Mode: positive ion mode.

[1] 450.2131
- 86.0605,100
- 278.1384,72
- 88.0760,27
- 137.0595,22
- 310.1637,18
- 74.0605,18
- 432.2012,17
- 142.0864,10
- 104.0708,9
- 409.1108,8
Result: Peaks explained: 278.1384 C15H20NO4+, 88.0760 C4H10NO+, 86.0605 C4H8NO+. C23H32NO8+; most likely C23H31NO8 as [M+H]+. No structure assigned. Confidence 0.92. RT 220 s.

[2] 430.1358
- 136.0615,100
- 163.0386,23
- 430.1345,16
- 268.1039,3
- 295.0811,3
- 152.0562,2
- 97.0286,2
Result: Fragment formulas: 163.0386 C9H7O3+, 136.0615 C5H6N5+. C19H20N5O7+; most likely C19H19N5O7 as [M+H]+. No structure assigned. Class: Purine nucleosides. Confidence 1.00. RT 218 s.
Structure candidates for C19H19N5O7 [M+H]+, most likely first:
  Nc1ncnc2c1ncn2C1OC(COC(=O)C=Cc2ccc(O)c(O)c2)C(O)C1O (in silico) (0.23)
  other (0.77)

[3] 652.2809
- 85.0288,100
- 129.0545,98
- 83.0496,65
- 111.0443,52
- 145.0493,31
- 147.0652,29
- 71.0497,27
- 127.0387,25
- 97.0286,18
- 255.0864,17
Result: Main product ions: 129.0545 C6H9O3+, 85.0288 C4H5O2+. C28H46NO16+; most likely C28H42O16 as [M+NH4]+. No structure assigned. Confidence 0.99. RT 273 s.

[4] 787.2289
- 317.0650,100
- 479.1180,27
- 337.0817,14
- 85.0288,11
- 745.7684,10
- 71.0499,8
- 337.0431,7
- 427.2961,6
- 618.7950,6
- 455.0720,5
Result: No annotation. RT 127 s.

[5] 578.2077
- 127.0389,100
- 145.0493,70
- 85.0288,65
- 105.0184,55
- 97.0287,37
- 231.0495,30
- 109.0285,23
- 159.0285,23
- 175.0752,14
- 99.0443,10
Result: Assigned ions: 145.0493 C6H9O4+, 127.0389 C6H7O3+, 105.0184 C3H5O4+, 85.0288 C4H5O2+. C24H36NO15+; most likely C24H32O15 as [M+NH4]+. No structure assigned. Confidence 0.99. RT 266 s.

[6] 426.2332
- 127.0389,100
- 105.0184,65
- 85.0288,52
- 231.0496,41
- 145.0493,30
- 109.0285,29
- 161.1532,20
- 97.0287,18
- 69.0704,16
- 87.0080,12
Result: C18H36NO10+; most likely C18H32O10 as [M+NH4]+. No structure assigned. Class: Fatty Acyls. Confidence 0.99. RT 292 s.

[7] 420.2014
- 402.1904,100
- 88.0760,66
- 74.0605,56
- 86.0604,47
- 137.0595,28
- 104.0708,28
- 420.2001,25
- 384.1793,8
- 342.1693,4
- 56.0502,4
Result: Main product ions: 402.1904 C22H28NO6+, 137.0595 C8H9O2+, 104.0708 C4H10NO2+, 88.0760 C4H10NO+, 86.0604 C4H8NO+, 74.0605 C3H8NO+. C22H30NO7+; most likely C22H29NO7 as [M+H]+. No structure assigned. Confidence 0.95. RT 152 s.

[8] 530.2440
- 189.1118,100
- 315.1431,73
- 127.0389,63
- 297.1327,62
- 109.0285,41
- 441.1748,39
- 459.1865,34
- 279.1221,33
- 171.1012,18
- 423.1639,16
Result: Assigned ions: 459.1865 C21H31O11+, 441.1748 C21H29O10+, 279.1221 C15H19O5+, 189.1118 C9H17O4+, 127.0389 C6H7O3+, 109.0285 C6H5O2+. C21H40NO14+; most likely C21H36O14 as [M+NH4]+. No structure assigned. Class: Saccharolipids. Confidence 0.99. RT 233 s.

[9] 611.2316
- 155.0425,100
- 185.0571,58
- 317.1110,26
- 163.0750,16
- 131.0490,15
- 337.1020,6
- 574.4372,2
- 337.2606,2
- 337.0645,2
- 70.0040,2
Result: Not annotated. RT 182 s.

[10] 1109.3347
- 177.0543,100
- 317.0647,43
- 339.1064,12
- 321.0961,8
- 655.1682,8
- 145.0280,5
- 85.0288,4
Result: C50H61O28+; most likely C50H60O28 as [M+H]+. No structure assigned. Class: Flavonoids. Confidence 0.92. RT 269 s.

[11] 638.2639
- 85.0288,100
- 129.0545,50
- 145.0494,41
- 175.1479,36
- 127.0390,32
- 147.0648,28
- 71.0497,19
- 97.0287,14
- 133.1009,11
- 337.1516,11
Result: C27H44NO16+; most likely C27H40O16 as [M+NH4]+. No structure assigned. Confidence 0.95. RT 275 s.

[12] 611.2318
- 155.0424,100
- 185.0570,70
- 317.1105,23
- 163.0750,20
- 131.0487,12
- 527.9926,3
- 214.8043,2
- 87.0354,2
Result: No annotation. RT 181 s.

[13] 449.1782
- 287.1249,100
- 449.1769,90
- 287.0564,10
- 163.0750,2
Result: C21H30NaO9+; most likely C21H30O9 as [M+Na]+. No structure assigned. Confidence 0.97. RT 277 s.

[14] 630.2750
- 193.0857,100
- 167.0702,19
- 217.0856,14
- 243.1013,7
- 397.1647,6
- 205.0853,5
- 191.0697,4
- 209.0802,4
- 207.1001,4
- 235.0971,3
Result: C29H44NO14+; most likely C29H40O14 as [M+NH4]+. No structure assigned. Confidence 0.93. RT 229 s.

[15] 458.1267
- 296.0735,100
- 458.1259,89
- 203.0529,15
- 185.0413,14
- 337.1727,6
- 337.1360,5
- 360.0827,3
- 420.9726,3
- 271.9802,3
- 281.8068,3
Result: Unknown. RT 194 s.

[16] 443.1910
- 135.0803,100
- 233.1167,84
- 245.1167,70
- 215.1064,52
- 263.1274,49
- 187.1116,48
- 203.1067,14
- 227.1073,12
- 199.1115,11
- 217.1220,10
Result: Fragments: 263.1274 C15H19O4+, 245.1167 C15H17O3+, 233.1167 C14H17O3+, 215.1064 C14H15O2+, 187.1116 C13H15O+, 135.0803 C9H11O+. C21H31O10+; most likely C21H30O10 as [M+H]+. No structure assigned. Class: Prenol lipids. Confidence 0.98. RT 263 s.
Structure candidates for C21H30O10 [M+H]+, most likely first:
  CC(C=CC1(O)C(C)=CC(=O)CC1(C)COC1OC(CO)C(O)C(O)C1O)=CC(=O)O (0.08)
  CC(C=CC1(O)C(COC2OC(CO)C(O)C(O)C2O)=CC(=O)CC1(C)C)=CC(=O)O (0.05)
  other (0.87)

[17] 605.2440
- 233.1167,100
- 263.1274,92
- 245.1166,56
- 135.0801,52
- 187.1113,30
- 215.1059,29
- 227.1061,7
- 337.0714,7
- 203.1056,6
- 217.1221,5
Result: Main product ions: 263.1274 C15H19O4+, 233.1167 C14H17O3+. C27H41O15+; most likely C27H40O15 as [M+H]+. No structure assigned. Class: Prenol lipids. Confidence 0.97. RT 221 s.

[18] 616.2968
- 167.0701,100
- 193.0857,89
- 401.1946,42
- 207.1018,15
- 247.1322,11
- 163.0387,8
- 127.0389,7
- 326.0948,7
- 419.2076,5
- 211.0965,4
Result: Assigned ions: 193.0857 C11H13O3+, 167.0701 C9H11O3+. C29H46NO13+; most likely C29H42O13 as [M+NH4]+. No structure assigned. Confidence 0.98. RT 274 s.
Structure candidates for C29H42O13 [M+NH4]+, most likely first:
  COc1cc(CCC(O)CC(CCc2cc(OC)c(O)c(OC)c2)OC2OC(CO)C(O)C(O)C2O)cc(OC)c1O (in silico) (0.13)
  COc1cc(CCC(O)CC(O)CCc2cc(OC)c(OC3OC(CO)C(O)C(O)C3O)c(OC)c2)cc(OC)c1O (in silico) (0.03)
  other (0.84)

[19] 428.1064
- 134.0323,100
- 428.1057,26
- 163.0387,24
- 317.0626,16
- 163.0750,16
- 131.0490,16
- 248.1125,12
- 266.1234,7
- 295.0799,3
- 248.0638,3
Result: No annotation. RT 199 s.

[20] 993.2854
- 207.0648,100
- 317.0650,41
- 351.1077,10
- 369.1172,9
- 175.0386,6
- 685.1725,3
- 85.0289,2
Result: Composition C45H53O25+; not identified further. Class: Flavonoids. Confidence 0.99. RT 279 s.

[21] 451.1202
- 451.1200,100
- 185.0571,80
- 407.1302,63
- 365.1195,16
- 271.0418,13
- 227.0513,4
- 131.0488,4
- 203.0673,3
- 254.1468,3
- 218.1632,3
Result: C19H24NaO11+; most likely C19H24O11 as [M+Na]+. No structure assigned. Confidence 0.99. RT 247 s.
Structure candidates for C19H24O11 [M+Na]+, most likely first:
  COc1cc(C=CCO)ccc1OC1OC(COC(=O)CC(=O)O)C(O)C(O)C1O (in silico) (0.13)
  other (0.87)

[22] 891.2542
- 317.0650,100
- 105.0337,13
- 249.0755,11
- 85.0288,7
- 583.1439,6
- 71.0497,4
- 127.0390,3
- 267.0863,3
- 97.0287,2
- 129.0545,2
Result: C41H47O22+; most likely C41H46O22 as [M+H]+. No structure assigned. Class: Flavonoids. Confidence 0.99. RT 290 s.
Structure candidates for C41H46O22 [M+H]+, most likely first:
  COc1cc(-c2oc3cc(OC4OC(COC(=O)c5ccccc5)C(O)C(O)C4O)cc(O)c3c(=O)c2OC2OC(COC3OC(C)C(O)C(O)C3O)C(O)C(O)C2O)ccc1O (in silico) (0.11)
  other (0.89)

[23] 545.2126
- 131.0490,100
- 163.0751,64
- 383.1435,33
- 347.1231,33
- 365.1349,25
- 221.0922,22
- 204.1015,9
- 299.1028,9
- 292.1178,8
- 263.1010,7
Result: C27H33N2O10+; most likely C27H32N2O10 as [M+H]+. No structure assigned. Confidence 0.91. RT 119 s.

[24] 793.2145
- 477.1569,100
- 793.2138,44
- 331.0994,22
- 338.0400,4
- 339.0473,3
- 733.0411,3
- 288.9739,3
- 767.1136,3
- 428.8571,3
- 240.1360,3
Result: [M+Na]+ of C34H42O20: Typhaneoside, COc1cc(-c2oc3cc(O)cc(O)c3c(=O)c2OC2OC(COC3OC(C)C(O)C(O)C3O)C(O)C(O)C2OC2OC(C)C(O)C(O)C2O)ccc1O, or an isomer much like it. Class: Flavonoids. Confidence 0.99. RT 258 s.

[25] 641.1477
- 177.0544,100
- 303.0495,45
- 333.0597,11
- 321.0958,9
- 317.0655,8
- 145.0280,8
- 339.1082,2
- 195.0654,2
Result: Fragments: 303.0495 C15H11O7+, 177.0544 C10H9O3+. Composition C31H29O15+; not identified further. Class: Flavonoids. Confidence 0.99. RT 264 s.

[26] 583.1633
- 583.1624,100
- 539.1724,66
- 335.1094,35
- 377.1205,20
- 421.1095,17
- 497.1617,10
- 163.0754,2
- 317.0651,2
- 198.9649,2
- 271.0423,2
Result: Main product ions: 539.1724 C23H32NaO13+, 421.1095 C18H22NaO10+, 377.1205 C17H22NaO8+, 335.1094 C15H20NaO7+. C24H32NaO15+; most likely C24H32O15 as [M+Na]+. No structure assigned. Class: Organooxygen compounds. Confidence 0.96. RT 266 s.

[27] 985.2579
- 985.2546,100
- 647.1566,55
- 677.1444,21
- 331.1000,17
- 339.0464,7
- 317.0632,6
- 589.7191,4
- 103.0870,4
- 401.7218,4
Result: C44H50NaO24+; most likely C44H50O24 as [M+Na]+. No structure assigned. Class: Flavonoids. Confidence 0.98. RT 285 s.
Structure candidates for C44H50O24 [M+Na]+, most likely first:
  COc1cc(C=CC(=O)OCC2OC(Oc3cc(O)c4c(=O)c(OC5OC(COC6OC(C)C(O)C(O)C6O)C(O)C(O)C5O)c(-c5ccc(O)c(OC)c5)oc4c3)C(O)C(O)C2O)ccc1O (in silico) (0.21)
  other (0.79)

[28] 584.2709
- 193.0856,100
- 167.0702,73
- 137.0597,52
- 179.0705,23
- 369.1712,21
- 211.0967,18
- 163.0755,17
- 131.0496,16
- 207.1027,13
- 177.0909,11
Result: C28H42NO12+; most likely C28H38O12 as [M+NH4]+. No structure assigned. Confidence 0.93. RT 288 s.

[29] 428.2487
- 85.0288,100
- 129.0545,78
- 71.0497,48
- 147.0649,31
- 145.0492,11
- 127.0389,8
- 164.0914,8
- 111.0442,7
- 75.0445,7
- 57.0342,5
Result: C18H38NO10+; most likely C18H34O10 as [M+NH4]+. No structure assigned. Class: Fatty Acyls. Confidence 0.99. RT 280 s.
Structure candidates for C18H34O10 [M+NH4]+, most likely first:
  CCCCCCOC1OC(COC2OC(C)C(O)C(O)C2O)C(O)C(O)C1O (in silico) (0.06)
  CCCCCCOC1OC(CO)C(O)C(O)C1OC1OC(C)C(O)C(O)C1O (0.04)
  other (0.90)

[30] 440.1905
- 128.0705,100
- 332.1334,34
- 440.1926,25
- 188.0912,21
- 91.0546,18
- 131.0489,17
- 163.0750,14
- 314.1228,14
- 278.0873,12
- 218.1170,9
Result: Assigned ions: 332.1334 C14H22NO8+, 128.0705 C6H10NO2+. Composition C21H30NO9+; not identified further. Confidence 0.99. RT 238 s.

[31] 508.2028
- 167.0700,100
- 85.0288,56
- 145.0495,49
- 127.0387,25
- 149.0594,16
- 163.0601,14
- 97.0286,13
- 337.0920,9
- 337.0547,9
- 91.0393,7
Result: Peaks explained: 167.0700 C9H11O3+, 163.0601 C6H11O5+, 149.0594 C9H9O2+, 145.0495 C6H9O4+, 127.0387 C6H7O3+, 85.0288 C4H5O2+. C21H34NO13+; most likely C21H30O13 as [M+NH4]+. No structure assigned. Class: Organooxygen compounds. Confidence 0.98. RT 219 s.

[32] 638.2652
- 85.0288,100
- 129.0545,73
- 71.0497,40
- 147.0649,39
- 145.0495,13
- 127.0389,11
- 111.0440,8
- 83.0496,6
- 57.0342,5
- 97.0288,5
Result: C27H44NO16+; most likely C27H40O16 as [M+NH4]+. No structure assigned. Confidence 0.99. RT 243 s.

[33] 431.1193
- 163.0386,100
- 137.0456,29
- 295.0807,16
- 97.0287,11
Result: C19H19N4O8+; most likely C19H18N4O8 as [M+H]+. No structure assigned. Confidence 0.99. RT 251 s.

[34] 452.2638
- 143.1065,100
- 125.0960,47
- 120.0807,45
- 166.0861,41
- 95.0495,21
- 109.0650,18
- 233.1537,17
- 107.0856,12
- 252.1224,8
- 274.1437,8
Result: C24H38NO7+; most likely C24H37NO7 as [M+H]+. No structure assigned. Confidence 0.93. RT 261 s.

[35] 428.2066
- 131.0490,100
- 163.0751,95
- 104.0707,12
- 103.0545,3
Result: Peaks explained: 163.0751 C10H11O2+, 131.0490 C9H7O+, 104.0707 C4H10NO2+. Ion formula probably C24H30NO6+. Confidence 0.52. RT 284 s.

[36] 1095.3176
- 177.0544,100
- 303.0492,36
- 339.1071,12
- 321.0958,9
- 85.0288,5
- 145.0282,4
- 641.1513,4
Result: C49H59O28+; most likely C49H58O28 as [M+H]+. No structure assigned. Class: Flavonoids. Confidence 0.96. RT 263 s.

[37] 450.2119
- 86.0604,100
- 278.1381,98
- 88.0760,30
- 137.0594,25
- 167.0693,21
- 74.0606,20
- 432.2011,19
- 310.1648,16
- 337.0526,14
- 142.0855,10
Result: C23H32NO8+; most likely C23H31NO8 as [M+H]+. No structure assigned. Confidence 0.93. RT 126 s.

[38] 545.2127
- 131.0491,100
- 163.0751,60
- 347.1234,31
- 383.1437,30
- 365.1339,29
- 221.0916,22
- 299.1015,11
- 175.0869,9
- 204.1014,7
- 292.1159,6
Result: C27H33N2O10+; most likely C27H32N2O10 as [M+H]+. No structure assigned. Confidence 0.90. RT 181 s.

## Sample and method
Source: Alpinia officinarum
Acquired on: Orbitrap Fusion
Sample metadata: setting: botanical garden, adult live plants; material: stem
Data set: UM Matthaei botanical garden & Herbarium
